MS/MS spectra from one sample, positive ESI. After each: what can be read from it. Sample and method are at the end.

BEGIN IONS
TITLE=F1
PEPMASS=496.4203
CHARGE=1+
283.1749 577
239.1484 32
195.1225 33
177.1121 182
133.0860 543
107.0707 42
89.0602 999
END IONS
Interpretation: Likely formula C26H54O7 ([M+NH4]+, ion C26H58NO7+). Class: Organooxygen compounds. Retention time: 14.0 min.
Ranked candidates for C26H54O7 [M+NH4]+: 3,6,9,12,15,18-Hexaoxadotriacontan-1-ol, CCCCCCCCCCCCCCOCCOCCOCCOCCOCCOCCO 0.30; CCCCCCCCCCCCC(C)OCCOCCOCCOCCOCCOCCO (in silico) 0.07; none of these 0.63
Annotated peaks: 107.0707 C4H11O3+

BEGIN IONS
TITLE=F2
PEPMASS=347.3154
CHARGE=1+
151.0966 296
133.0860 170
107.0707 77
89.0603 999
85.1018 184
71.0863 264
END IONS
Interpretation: Composition C20H43O4+; not identified further. Class: Organooxygen compounds. Retention time: 14.4 min.
Annotated peaks: 151.0966 C6H15O4+; 107.0707 C4H11O3+; 85.1018 C6H13+; 71.0863 C5H11+

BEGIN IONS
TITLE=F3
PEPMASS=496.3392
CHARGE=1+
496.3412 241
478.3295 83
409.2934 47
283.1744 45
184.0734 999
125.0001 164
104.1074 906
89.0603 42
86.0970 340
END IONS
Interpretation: Lipid: LPC 16:0 (C24H50NO7P, [M+H]+). The spectrum gives chain length, not branching or attachment site. Retention time: 13.2 min.
Annotated peaks: 496.3412 C24H51NO7P+ (precursor); 478.3295 C24H49NO6P+ (loss of H2O); 184.0734 C5H15NO4P+; 125.0001 C2H6O4P+; 104.1074 C5H14NO+; 86.0970 C5H12N+

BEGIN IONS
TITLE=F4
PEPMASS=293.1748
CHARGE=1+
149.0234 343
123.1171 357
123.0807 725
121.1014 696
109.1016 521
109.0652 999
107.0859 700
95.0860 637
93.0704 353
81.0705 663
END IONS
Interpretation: Composition C17H25O4+; not identified further. Retention time: 13.0 min.
Annotated peaks: 149.0234 C8H5O3+; 123.1171 C9H15+; 123.0807 C8H11O+; 121.1014 C9H13+; 109.1016 C8H13+; 109.0652 C7H9O+; 107.0859 C8H11+; 95.0860 C7H11+; 93.0704 C7H9+; 81.0705 C6H9+

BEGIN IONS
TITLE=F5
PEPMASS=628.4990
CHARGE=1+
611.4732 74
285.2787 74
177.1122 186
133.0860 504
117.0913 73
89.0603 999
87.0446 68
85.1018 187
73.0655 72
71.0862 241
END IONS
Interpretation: Level 3: related to the [M+NH4]+ ion of Polidocanol, CCCCCCCCCCCCOCCOCCOCCOCCOCCOCCOCCOCCOCCO, with +C2H4 (+28.0313 Da). That gives C32H66O10 ([M+NH4]+). Most simply C2H4 more (chain two carbons longer, or two methyls), position undetermined. Retention time: 14.2 min.
Annotated peaks: 611.4732 C32H67O10+ (loss of NH3); 285.2787 C18H37O2+; 177.1122 C8H17O4+; 133.0860 C6H13O3+; 117.0913 C6H13O2+; 89.0603 C4H9O2+; 87.0446 C4H7O2+; 85.1018 C6H13+; 73.0655 C4H9O+; 71.0862 C5H11+

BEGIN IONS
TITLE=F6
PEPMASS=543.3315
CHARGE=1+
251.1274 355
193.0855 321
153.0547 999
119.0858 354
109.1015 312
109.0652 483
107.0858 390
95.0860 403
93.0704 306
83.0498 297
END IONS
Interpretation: Likely formula C32H46O7 ([M+H]+, ion C32H47O7+). Retention time: 12.9 min.
Annotated peaks: 193.0855 C11H13O3+; 153.0547 C8H9O3+; 119.0858 C9H11+; 109.1015 C8H13+; 109.0652 C7H9O+; 107.0858 C8H11+; 95.0860 C7H11+; 93.0704 C7H9+; 83.0498 C5H7O+

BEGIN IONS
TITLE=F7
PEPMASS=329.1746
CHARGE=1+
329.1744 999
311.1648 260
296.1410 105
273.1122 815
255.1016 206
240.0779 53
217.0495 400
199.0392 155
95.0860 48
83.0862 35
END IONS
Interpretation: Composition C20H25O4+; not identified further. Retention time: 14.5 min.
Annotated peaks: 329.1744 C20H25O4+ (precursor); 311.1648 C20H23O3+ (loss of H2O); 296.1410 C19H20O3+•; 273.1122 C16H17O4+ (loss of C4H8); 255.1016 C16H15O3+ (loss of C4H10O); 217.0495 C12H9O4+; 199.0392 C12H7O3+; 95.0860 C7H11+; 83.0862 C6H11+

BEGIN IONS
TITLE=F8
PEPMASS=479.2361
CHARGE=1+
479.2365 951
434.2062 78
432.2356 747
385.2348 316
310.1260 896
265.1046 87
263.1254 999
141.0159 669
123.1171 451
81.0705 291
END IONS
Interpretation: Likely formula C22H36N2O8 ([M+Na]+, ion C22H36N2NaO8+). Class: Prenol lipids. Retention time: 12.7 min.
Annotated peaks: 479.2365 C22H36N2NaO8+ (precursor); 385.2348 C19H33N2O6+ (loss of C3H3NaO2); 310.1260 C13H21NNaO6+; 141.0159 C4H6NaO4+; 123.1171 C9H15+; 81.0705 C6H9+

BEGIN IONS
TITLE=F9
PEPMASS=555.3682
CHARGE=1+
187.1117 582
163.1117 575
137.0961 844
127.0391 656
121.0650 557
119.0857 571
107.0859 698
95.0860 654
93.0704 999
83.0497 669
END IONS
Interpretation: Composition C34H51O6+; not identified further. Retention time: 12.5 min.
Annotated peaks: 187.1117 C13H15O+; 163.1117 C11H15O+; 137.0961 C9H13O+; 127.0391 C6H7O3+; 121.0650 C8H9O+; 119.0857 C9H11+; 107.0859 C8H11+; 95.0860 C7H11+; 93.0704 C7H9+; 83.0497 C5H7O+

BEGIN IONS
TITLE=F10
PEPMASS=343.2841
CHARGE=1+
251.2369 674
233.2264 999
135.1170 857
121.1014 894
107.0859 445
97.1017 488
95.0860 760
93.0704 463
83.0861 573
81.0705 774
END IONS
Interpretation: Lipid MG 17:1 (C20H38O4, [M+H]+); chains and positions are not fixed. Retention time: 13.9 min.
Annotated peaks: 251.2369 C17H31O+ (loss of C3H8O3); 233.2264 C17H29+; 135.1170 C10H15+; 121.1014 C9H13+; 107.0859 C8H11+; 97.1017 C7H13+; 95.0860 C7H11+; 93.0704 C7H9+; 83.0861 C6H11+; 81.0705 C6H9+

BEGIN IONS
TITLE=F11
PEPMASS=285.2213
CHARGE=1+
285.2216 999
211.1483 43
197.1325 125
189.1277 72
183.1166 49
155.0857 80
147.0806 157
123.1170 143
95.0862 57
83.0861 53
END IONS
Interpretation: Likely formula C20H28O ([M+H]+, ion C20H29O+). Class: Prenol lipids. Retention time: 14.0 min.
Ranked candidates for C20H28O [M+H]+: 7-Dehydroabietanone, CC(C)c1ccc2c(c1)C(=O)CC1C(C)(C)CCCC21C 0.49; none of these 0.51
Annotated peaks: 285.2216 C20H29O+ (precursor); 211.1483 C16H19+ (loss of C4H10O); 197.1325 C15H17+ (loss of C5H12O); 189.1277 C13H17O+ (loss of C7H12); 183.1166 C14H15+; 155.0857 C12H11+; 147.0806 C10H11O+; 123.1170 C9H15+; 95.0862 C7H11+; 83.0861 C6H11+

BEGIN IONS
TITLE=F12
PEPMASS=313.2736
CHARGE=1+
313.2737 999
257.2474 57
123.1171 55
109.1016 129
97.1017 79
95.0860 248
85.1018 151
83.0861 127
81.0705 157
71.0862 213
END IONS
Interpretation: Composition C19H37O3+; not identified further. Class: Glycerolipids. Retention time: 13.8 min.
Annotated peaks: 313.2737 C19H37O3+ (precursor); 257.2474 C16H33O2+ (loss of C3H4O); 123.1171 C9H15+; 109.1016 C8H13+; 97.1017 C7H13+; 95.0860 C7H11+; 85.1018 C6H13+; 83.0861 C6H11+; 81.0705 C6H9+; 71.0862 C5H11+

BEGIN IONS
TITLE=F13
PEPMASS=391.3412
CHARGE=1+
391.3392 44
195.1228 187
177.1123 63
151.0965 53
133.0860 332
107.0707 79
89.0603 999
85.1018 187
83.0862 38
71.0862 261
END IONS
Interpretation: Composition C22H47O5+; not identified further. Class: Organooxygen compounds. Retention time: 14.3 min.
Annotated peaks: 391.3392 C22H47O5+ (precursor); 195.1228 C8H19O5+; 151.0965 C6H15O4+; 107.0707 C4H11O3+; 85.1018 C6H13+; 71.0862 C5H11+

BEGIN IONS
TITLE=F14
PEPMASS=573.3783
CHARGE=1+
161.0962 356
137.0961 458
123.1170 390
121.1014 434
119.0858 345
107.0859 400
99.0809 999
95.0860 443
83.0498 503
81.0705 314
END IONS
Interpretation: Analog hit: carbenoxolone | CC1(C(=O)O)CCC2(C)CCC3(C)C(=CC(=O)C4C5(C)CCC(OC(=O)CCC(=O)O)C(C)(C)C5CCC43C)C2C1 | [M+H]+ | delta +2.0157 | +H2. That gives C34H52O7 ([M+H]+). The link is tentative. Retention time: 12.5 min.
Annotated peaks: 161.0962 C11H13O+; 137.0961 C9H13O+; 123.1170 C9H15+; 121.1014 C9H13+; 119.0858 C9H11+; 107.0859 C8H11+; 95.0860 C7H11+; 83.0498 C5H7O+; 81.0705 C6H9+

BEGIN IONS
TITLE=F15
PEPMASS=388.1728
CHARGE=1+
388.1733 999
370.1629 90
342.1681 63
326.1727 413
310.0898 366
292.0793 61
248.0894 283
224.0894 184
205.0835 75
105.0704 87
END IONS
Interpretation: Likely formula C19H27NO6 ([M+Na]+, ion C19H27NNaO6+). Retention time: 13.3 min.
Ranked candidates for C19H27NO6 [M+Na]+: Harzianic acid, CCCC=CC=CC(O)=C1C(=O)C(CC(O)(C(=O)O)C(C)C)N(C)C1=O 0.44; CCCC=CC=CC(O)=C1C(=O)NC(CC(O)(C(=O)O)C(C)CC)C1=O (in silico) 0.03; none of these 0.53
Annotated peaks: 388.1733 C19H27NNaO6+ (precursor); 370.1629 C19H25NNaO5+ (loss of H2O); 342.1681 C18H25NNaO4+ (loss of CH2O2); 326.1727 C18H25NNaO3+ (loss of CH2O3); 292.0793 C12H15NNaO6+ (loss of C7H12); 248.0894 C11H15NNaO4+; 224.0894 C9H15NNaO4+; 205.0835 C10H14NaO3+; 105.0704 C8H9+

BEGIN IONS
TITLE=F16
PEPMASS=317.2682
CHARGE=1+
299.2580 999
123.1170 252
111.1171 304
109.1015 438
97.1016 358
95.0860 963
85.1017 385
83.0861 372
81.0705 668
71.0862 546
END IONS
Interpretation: Lipid MG 15:0 (C18H36O4, [M+H]+); chains and positions are not fixed. Retention time: 13.4 min.
Annotated peaks: 299.2580 C18H35O3+ (loss of H2O); 123.1170 C9H15+; 111.1171 C8H15+; 109.1015 C8H13+; 97.1016 C7H13+; 95.0860 C7H11+; 85.1017 C6H13+; 83.0861 C6H11+; 81.0705 C6H9+; 71.0862 C5H11+

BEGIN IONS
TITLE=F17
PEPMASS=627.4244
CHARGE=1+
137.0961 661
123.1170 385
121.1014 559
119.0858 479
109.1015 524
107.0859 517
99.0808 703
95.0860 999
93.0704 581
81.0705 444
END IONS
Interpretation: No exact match. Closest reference: carbenoxolone, CC1(C(=O)O)CCC2(C)CCC3(C)C(=CC(=O)C4C5(C)CCC(OC(=O)CCC(=O)O)C(C)(C)C5CCC43C)C2C1 ([M+H]+ 571.3629), shifted by +56.0626 (+C4H8). Likely C38H58O7, observed as [M+H]+. The scaffold is a hypothesis. Retention time: 13.3 min.
Annotated peaks: 123.1170 C9H15+; 121.1014 C9H13+; 119.0858 C9H11+; 109.1015 C8H13+; 107.0859 C8H11+; 95.0860 C7H11+; 93.0704 C7H9+; 81.0705 C6H9+

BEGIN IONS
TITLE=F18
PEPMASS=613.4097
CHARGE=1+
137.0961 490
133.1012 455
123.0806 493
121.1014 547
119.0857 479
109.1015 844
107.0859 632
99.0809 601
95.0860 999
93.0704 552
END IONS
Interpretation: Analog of carbenoxolone (CC1(C(=O)O)CCC2(C)CCC3(C)C(=CC(=O)C4C5(C)CCC(OC(=O)CCC(=O)O)C(C)(C)C5CCC43C)C2C1); mass difference +42.0470, +C3H6. Likely C37H56O7, observed as [M+H]+. Treat the relationship as a lead only. Retention time: 14.0 min.
Annotated peaks: 137.0961 C9H13O+; 133.1012 C10H13+; 123.0806 C8H11O+; 121.1014 C9H13+; 119.0857 C9H11+; 109.1015 C8H13+; 107.0859 C8H11+; 95.0860 C7H11+; 93.0704 C7H9+

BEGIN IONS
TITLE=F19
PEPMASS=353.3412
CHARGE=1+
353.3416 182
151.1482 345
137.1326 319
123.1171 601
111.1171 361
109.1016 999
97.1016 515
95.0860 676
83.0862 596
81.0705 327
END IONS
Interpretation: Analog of FA 22:1; mass difference +14.0157, +CH2. So [M+H]+ of C23H44O2. Suggests one more CH2 (methylated form or homolog). Treat the relationship as a lead only. Retention time: 14.3 min.
Annotated peaks: 353.3416 C23H45O2+ (precursor); 151.1482 C11H19+; 137.1326 C10H17+; 123.1171 C9H15+; 111.1171 C8H15+; 109.1016 C8H13+; 97.1016 C7H13+; 95.0860 C7H11+; 83.0862 C6H11+; 81.0705 C6H9+

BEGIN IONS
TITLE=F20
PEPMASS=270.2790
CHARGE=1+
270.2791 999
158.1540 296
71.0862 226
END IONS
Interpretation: Likely formula C17H35NO ([M+H]+, ion C17H36NO+). Retention time: 14.0 min.
Ranked candidates for C17H35NO [M+H]+: N-octylnonanamide, CCCCCCCCNC(=O)CCCCCCCC 0.10; Capsi-amide, CC(=O)NCCCCCCCCCCCCC(C)C 0.04; none of these 0.86
Annotated peaks: 270.2791 C17H36NO+ (precursor); 158.1540 C9H20NO+; 71.0862 C5H11+

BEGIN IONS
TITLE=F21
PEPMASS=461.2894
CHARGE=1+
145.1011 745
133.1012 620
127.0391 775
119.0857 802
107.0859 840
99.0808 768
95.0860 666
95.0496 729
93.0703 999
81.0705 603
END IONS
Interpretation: Composition C27H41O6+; not identified further. Retention time: 12.7 min.
Annotated peaks: 145.1011 C11H13+; 133.1012 C10H13+; 127.0391 C6H7O3+; 119.0857 C9H11+; 107.0859 C8H11+; 99.0808 C6H11O+; 95.0860 C7H11+; 95.0496 C6H7O+; 93.0703 C7H9+; 81.0705 C6H9+

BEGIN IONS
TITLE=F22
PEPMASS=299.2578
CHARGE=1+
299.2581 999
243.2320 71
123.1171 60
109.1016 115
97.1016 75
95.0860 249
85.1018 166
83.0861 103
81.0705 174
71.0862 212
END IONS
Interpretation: Composition C18H35O3+; not identified further. Retention time: 13.4 min.
Annotated peaks: 299.2581 C18H35O3+ (precursor); 243.2320 C15H31O2+ (loss of C3H4O); 123.1171 C9H15+; 109.1016 C8H13+; 97.1016 C7H13+; 95.0860 C7H11+; 85.1018 C6H13+; 83.0861 C6H11+; 81.0705 C6H9+; 71.0862 C5H11+

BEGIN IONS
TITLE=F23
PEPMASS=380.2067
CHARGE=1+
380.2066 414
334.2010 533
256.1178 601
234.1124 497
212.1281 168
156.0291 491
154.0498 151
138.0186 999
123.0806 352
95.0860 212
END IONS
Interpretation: Likely formula C20H29NO6 ([M+H]+, ion C20H30NO6+). Retention time: 13.8 min.
Ranked candidates for C20H29NO6 [M+H]+: Homoharzianic acid, CCCC=CC=CC(O)=C1C(=O)C(CC(O)(C(=O)O)C(C)CC)N(C)C1=O 0.23; none of these 0.77
Annotated peaks: 380.2066 C20H30NO6+ (precursor); 256.1178 C12H18NO5+; 234.1124 C13H16NO3+; 212.1281 C11H18NO3+; 156.0291 C6H6NO4+; 154.0498 C7H8NO3+; 138.0186 C6H4NO3+; 123.0806 C8H11O+; 95.0860 C7H11+

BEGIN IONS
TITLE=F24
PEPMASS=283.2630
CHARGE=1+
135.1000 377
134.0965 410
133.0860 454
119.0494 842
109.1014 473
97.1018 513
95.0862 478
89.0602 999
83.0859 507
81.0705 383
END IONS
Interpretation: Composition C18H35O2+; not identified further. Retention time: 14.0 min.
Annotated peaks: 109.1014 C8H13+; 97.1018 C7H13+; 95.0862 C7H11+; 83.0859 C6H11+; 81.0705 C6H9+

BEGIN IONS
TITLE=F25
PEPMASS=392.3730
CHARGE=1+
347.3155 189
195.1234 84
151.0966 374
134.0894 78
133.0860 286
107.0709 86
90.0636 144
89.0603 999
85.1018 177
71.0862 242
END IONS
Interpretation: Likely formula C22H46O4 ([M+NH4]+, ion C22H50NO4+). Class: Organooxygen compounds. Retention time: 14.4 min.
Ranked candidates for C22H46O4 [M+NH4]+: 2-[2-(2-hexadecoxyethoxy)ethoxy]ethanol, CCCCCCCCCCCCCCCCOCCOCCOCCO 0.50; none of these 0.50
Annotated peaks: 151.0966 C6H15O4+; 107.0709 C4H11O3+; 85.1018 C6H13+; 71.0862 C5H11+

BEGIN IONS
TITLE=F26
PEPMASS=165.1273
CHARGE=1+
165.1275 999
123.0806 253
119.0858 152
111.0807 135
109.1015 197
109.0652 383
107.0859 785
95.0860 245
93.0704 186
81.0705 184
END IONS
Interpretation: Composition C11H17O+; not identified further. Retention time: 12.6 min.
Annotated peaks: 165.1275 C11H17O+ (precursor); 123.0806 C8H11O+ (loss of C3H6); 119.0858 C9H11+ (loss of C2H6O); 111.0807 C7H11O+ (loss of C4H6); 109.1015 C8H13+ (loss of C3H4O); 109.0652 C7H9O+ (loss of C4H8); 107.0859 C8H11+ (loss of C3H6O); 95.0860 C7H11+ (loss of C4H6O); 93.0704 C7H9+ (loss of C4H8O); 81.0705 C6H9+ (loss of C5H8O)

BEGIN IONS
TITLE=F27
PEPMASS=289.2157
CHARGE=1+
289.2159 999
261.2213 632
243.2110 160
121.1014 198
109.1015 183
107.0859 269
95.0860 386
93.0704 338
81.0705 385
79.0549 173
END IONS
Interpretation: Composition C19H29O2+; not identified further. Retention time: 13.0 min.
Annotated peaks: 289.2159 C19H29O2+ (precursor); 261.2213 C18H29O+ (loss of CO); 243.2110 C18H27+ (loss of CH2O2); 121.1014 C9H13+; 109.1015 C8H13+; 107.0859 C8H11+; 95.0860 C7H11+; 93.0704 C7H9+; 81.0705 C6H9+; 79.0549 C6H7+

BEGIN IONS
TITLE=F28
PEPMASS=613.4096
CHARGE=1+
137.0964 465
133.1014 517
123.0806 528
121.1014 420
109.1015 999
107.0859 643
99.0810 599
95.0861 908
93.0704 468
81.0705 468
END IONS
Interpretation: Composition C37H57O7+; not identified further. Retention time: 13.0 min.
Annotated peaks: 137.0964 C9H13O+; 133.1014 C10H13+; 123.0806 C8H11O+; 121.1014 C9H13+; 109.1015 C8H13+; 107.0859 C8H11+; 99.0810 C6H11O+; 95.0861 C7H11+; 93.0704 C7H9+; 81.0705 C6H9+

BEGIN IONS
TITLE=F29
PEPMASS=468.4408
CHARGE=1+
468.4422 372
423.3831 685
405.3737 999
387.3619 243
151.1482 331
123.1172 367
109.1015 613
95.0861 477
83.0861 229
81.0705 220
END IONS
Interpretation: Composition C29H58NO3+; not identified further. Retention time: 14.4 min.
Annotated peaks: 468.4422 C29H58NO3+ (precursor); 405.3737 C27H49O2+ (loss of C2H9NO); 151.1482 C11H19+; 123.1172 C9H15+; 109.1015 C8H13+; 95.0861 C7H11+; 83.0861 C6H11+; 81.0705 C6H9+

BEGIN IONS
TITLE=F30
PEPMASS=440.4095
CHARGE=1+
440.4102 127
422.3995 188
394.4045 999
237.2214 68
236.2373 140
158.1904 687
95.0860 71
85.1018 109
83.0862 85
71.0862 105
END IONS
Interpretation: Likely formula C27H53NO3 ([M+H]+, ion C27H54NO3+). Class: Fatty Acyls. Retention time: 14.4 min.
Annotated peaks: 440.4102 C27H54NO3+ (precursor); 422.3995 C27H52NO2+ (loss of H2O); 394.4045 C26H52NO+ (loss of CH2O2); 237.2214 C16H29O+; 236.2373 C16H30N+; 158.1904 C10H24N+; 95.0860 C7H11+; 85.1018 C6H13+; 83.0862 C6H11+; 71.0862 C5H11+

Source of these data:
Study organism: Streptomyces
Acquired on: Q Exactive
Extract: methanol
Title: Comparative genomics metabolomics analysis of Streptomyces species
